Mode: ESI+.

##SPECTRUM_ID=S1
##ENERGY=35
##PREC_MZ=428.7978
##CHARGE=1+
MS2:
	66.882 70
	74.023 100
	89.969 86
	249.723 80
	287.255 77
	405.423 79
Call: Unassigned. Retention 6.9 min.

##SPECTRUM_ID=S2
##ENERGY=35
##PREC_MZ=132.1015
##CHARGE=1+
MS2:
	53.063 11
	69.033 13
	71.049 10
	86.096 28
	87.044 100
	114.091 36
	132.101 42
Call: C6H14NO2+; most likely C6H13NO2 as [M+H]+. No structure assigned. Retention 7.0 min.
Assigned peaks: 132.101 C6H14NO2+ precursor | 114.091 C6H12NO+ (loss of H2O) | 87.044 C4H7O2+ (loss of C2H7N) | 86.096 C5H12N+ (loss of CH2O2) | 71.049 C4H7O+ (loss of C2H7NO) | 69.033 C4H5O+ (loss of C2H9NO)
Ranked candidates for C6H13NO2 [M+H]+: 4-(dimethylamino)butanoic acid, CN(C)CCCC(=O)O 0.50 | something else 0.50

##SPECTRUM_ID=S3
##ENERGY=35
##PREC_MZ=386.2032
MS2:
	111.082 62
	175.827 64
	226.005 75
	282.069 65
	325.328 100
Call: No annotation. Retention 7.0 min.

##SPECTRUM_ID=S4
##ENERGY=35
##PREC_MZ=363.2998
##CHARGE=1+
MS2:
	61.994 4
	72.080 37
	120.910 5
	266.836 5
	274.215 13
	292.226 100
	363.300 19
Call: Ion formula C22H39N2O2+; adduct and structure open. Retention 7.3 min.
Assigned peaks: 363.300 C22H39N2O2+ precursor | 292.226 C18H30NO2+ (loss of C4H9N) | 274.215 C18H28NO+ (loss of C4H11NO) | 72.080 C4H10N+

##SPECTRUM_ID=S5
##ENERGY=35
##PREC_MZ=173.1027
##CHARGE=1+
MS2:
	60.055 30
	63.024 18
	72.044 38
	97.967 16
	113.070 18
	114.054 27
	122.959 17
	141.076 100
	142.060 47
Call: Ion formula C6H13N4O2+; adduct and structure open. Retention 7.4 min.
Assigned peaks: 142.060 C5H8N3O2+ (loss of CH5N) | 141.076 C5H9N4O+ (loss of CH4O) | 114.054 C5H8NO2+ (loss of CH5N3) | 113.070 C5H9N2O+ (loss of CH4N2O) | 72.044 C3H6NO+

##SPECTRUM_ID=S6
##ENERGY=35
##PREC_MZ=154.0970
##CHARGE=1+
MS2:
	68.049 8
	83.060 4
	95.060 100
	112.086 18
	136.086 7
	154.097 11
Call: Level 2: N-Acetylhistamine | C7H11N3O | [M+H]+ | CC(O)=NCCc1cnc[nH]1. (Organic acids and derivatives > Carboxylic acids and derivatives). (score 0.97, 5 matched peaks). Retention 7.4 min.
Assigned peaks: 154.097 C7H12N3O+ precursor | 136.086 C7H10N3+ (loss of H2O) | 112.086 C5H10N3+ (loss of C2H2O) | 95.060 C5H7N2+ (*CCc1cnc[nH]1) | 83.060 C4H7N2+ (*Cc1cnc[nH]1) | 68.049 C4H6N+ (loss of C3H6N2O)

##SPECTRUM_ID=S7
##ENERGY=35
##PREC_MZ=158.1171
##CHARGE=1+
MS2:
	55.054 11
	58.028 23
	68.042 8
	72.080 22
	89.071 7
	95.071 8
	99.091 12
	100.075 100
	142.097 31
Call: Ion formula C8H16NO2+; adduct and structure open. Retention 7.5 min.
Assigned peaks: 100.075 C5H10NO+ (loss of C3H6O) | 72.080 C4H10N+ (loss of C4H6O2) | 58.028 C2H4NO+ | 55.054 C4H7+
Ranked candidates for C8H15NO2 [M+H]+: 4-morpholin-4-ylbutan-2-one, CC(=O)CCN1CCOCC1 0.12 | something else 0.88

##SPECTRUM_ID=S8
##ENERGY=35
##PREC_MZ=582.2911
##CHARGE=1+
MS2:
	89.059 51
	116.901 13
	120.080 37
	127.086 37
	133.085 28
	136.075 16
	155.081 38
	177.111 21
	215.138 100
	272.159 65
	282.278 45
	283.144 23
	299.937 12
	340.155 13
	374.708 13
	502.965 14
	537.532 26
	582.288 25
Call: C30H40N5O7+; most likely C30H39N5O7 as [M+H]+. No structure assigned. Class: Polypeptides. Retention 7.5 min.
Assigned peaks: 582.288 C30H40N5O7+ precursor | 340.155 C23H20N2O+• | 272.159 C12H22N3O4+ | 215.138 C10H19N2O3+ | 155.081 C7H11N2O2+ | 136.075 C8H10NO+ | 127.086 C6H11N2O+ | 120.080 C8H10N+
Ranked candidates for C30H39N5O7 [M+H]+: CC(C)C(NC(=O)C1CCCN1C(=O)CNC(=O)C(Cc1ccc(O)cc1)NC(=O)C(N)Cc1ccccc1)C(=O)O 0.30 | CC(C)C(NC(=O)C1CCCN1C(=O)CNC(=O)C(Cc1ccccc1)NC(=O)C(N)Cc1ccc(O)cc1)C(=O)O (in silico) 0.08 | something else 0.62

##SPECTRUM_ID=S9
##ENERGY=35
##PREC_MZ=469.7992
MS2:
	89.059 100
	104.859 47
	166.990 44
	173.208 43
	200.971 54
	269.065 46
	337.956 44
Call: No annotation. Retention 7.5 min.

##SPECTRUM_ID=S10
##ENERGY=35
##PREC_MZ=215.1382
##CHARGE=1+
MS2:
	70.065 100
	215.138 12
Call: Ion formula C10H19N2O3+; adduct and structure open. Class: Carboxylic acids and derivatives. Retention 7.6 min.
Assigned peaks: 215.138 C10H19N2O3+ precursor | 70.065 C4H8N+

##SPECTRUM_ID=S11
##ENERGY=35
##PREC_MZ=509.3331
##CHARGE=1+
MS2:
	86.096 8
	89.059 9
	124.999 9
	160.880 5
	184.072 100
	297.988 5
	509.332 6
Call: Ion formula C24H50N2O7P+; adduct and structure open. Retention 7.6 min.
Assigned peaks: 509.332 C24H50N2O7P+ precursor | 184.072 C5H15NO4P+ | 124.999 C2H6O4P+ | 86.096 C5H12N+
Ranked candidates for C24H49N2O7P [M+H]+: CCCCCCCCCCCCCCCC(=O)NC(COP(=O)([O-])OCC[N+](C)(C)C)C(=O)O 0.14 | something else 0.86

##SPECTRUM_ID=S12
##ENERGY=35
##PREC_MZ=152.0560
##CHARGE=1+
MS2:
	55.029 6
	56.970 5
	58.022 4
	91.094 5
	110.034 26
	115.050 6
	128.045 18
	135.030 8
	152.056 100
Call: Ion formula C5H6N5O+; adduct and structure open. Class: Imidazopyrimidines. Retention 7.6 min.
Assigned peaks: 152.056 C5H6N5O+ precursor | 135.030 C5H3N4O+ (loss of NH3) | 110.034 C4H4N3O+ (loss of CH2N2) | 55.029 C2H3N2+ (loss of C3H3N3O)

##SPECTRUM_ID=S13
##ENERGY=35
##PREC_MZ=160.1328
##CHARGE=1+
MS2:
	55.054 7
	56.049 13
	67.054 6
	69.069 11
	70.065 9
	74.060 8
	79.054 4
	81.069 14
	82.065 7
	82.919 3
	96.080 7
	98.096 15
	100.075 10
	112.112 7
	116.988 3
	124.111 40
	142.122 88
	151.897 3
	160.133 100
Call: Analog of swainsonine (OC1CN2CCCC(O)C2C1O); mass difference -13.9793, +H2 -O. So [M+H]+ of C8H17NO2. The scaffold is a hypothesis. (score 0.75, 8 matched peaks). Retention 7.7 min.
Assigned peaks: 160.133 C8H18NO2+ precursor | 142.122 C8H16NO+ (loss of H2O) | 124.111 C8H14N+ (loss of 2 H2O) | 100.075 C5H10NO+ (loss of C3H8O) | 98.096 C6H12N+ (loss of C2H6O2) | 96.080 C6H10N+ (loss of C2H8O2) | 82.065 C5H8N+ (loss of C3H10O2) | 81.069 C6H9+ (loss of C2H9NO2) | 79.054 C6H7+ (loss of C2H11NO2) | 70.065 C4H8N+ (loss of C4H10O2) | 69.069 C5H9+ (loss of C3H9NO2) | 67.054 C5H7+ (loss of C3H11NO2) | 55.054 C4H7+

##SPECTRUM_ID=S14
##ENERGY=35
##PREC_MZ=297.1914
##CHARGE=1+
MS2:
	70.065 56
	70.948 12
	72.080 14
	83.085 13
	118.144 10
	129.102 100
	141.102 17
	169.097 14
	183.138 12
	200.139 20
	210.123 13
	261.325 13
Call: C14H25N4O3+; most likely C14H24N4O3 as [M+H]+. No structure assigned. Class: Carboxylic acids and derivatives. Retention 7.8 min.
Assigned peaks: 210.123 C10H16N3O2+ (loss of C4H9NO) | 200.139 C9H18N3O2+ (loss of C5H7NO) | 183.138 C11H19O2+ | 169.097 C8H13N2O2+ | 141.102 C7H13N2O+ | 129.102 C6H13N2O+ | 83.085 C6H11+ | 72.080 C4H10N+ | 70.065 C4H8N+

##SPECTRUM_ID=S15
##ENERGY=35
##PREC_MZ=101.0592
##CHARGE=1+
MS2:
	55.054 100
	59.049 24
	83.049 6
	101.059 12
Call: Ion formula C5H9O2+; adduct and structure open. Retention 7.8 min.
Assigned peaks: 101.059 C5H9O2+ precursor | 83.049 C5H7O+ (loss of H2O) | 59.049 C3H7O+ (loss of C2H2O) | 55.054 C4H7+ (loss of CH2O2)

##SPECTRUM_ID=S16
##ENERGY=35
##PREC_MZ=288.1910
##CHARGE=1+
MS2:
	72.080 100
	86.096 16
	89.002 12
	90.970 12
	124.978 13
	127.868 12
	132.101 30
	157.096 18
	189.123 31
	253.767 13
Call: C13H26N3O4+; most likely C13H25N3O4 as [M+H]+. No structure assigned. Retention 7.9 min.
Assigned peaks: 189.123 C8H17N2O3+ (loss of C5H9NO) | 157.096 C7H13N2O2+ | 132.101 C6H14NO2+ | 86.096 C5H12N+ | 72.080 C4H10N+
Ranked candidates for C13H25N3O4 [M+H]+: Val-Gly-Ile, CCC(C)C(NC(=O)CNC(=O)C(N)C(C)C)C(=O)O 0.36 | Val-Gly-Leu, CC(C)CC(NC(=O)CNC(=O)C(N)C(C)C)C(=O)O 0.09 | something else 0.55

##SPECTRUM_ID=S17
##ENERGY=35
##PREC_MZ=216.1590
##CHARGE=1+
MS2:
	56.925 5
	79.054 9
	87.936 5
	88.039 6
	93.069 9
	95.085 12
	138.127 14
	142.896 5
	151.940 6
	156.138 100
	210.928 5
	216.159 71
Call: C11H22NO3+; most likely C11H21NO3 as [M+H]+. No structure assigned. Class: Carboxylic acids and derivatives. Retention 7.9 min.
Assigned peaks: 216.159 C11H22NO3+ precursor | 156.138 C9H18NO+ (loss of C2H4O2) | 138.127 C9H16N+ (loss of C2H6O3) | 95.085 C7H11+ | 93.069 C7H9+ | 88.039 C3H6NO2+ | 79.054 C6H7+

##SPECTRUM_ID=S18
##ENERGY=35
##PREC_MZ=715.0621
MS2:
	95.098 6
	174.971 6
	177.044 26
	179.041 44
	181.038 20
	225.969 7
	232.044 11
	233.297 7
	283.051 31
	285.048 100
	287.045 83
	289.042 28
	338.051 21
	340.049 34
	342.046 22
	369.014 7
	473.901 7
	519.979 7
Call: No confident match or formula. Retention 7.9 min.

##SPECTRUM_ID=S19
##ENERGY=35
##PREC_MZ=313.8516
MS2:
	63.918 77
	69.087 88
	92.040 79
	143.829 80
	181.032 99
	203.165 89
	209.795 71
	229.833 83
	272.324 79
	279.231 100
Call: Unknown. Retention 8.1 min.

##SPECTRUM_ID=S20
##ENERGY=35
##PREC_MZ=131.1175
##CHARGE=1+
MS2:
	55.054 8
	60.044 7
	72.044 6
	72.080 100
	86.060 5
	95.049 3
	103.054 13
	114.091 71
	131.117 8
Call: C6H14N2O, seen as [M+H]+. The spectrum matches N-acetylputrescine, CC(=O)NCCCCN (MSI level 2). (Organic acids and derivatives / Carboximidic acids and derivatives). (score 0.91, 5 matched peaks). Retention 8.1 min.
Assigned peaks: 131.117 C6H15N2O+ precursor | 114.091 C6H12NO+ (loss of NH3) | 72.080 C4H10N+ (*CCCCN) | 72.044 C3H6NO+ (loss of C3H9N) | 60.044 C2H6NO+ (loss of C4H9N) | 55.054 C4H7+ (loss of C2H8N2O)

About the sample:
Sample origin: Homo sapiens
Instrument: Obitrap ID-X Tribrid
Study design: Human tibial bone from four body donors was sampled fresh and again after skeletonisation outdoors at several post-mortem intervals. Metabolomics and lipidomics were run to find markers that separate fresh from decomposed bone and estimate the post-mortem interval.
This injection: material: tibial bone; clinical group: deceased body donor; time: 872 days post-mortem; method: HILIC, positive ESI, metabolomics; decomposition stage: Skeletonised
Dataset: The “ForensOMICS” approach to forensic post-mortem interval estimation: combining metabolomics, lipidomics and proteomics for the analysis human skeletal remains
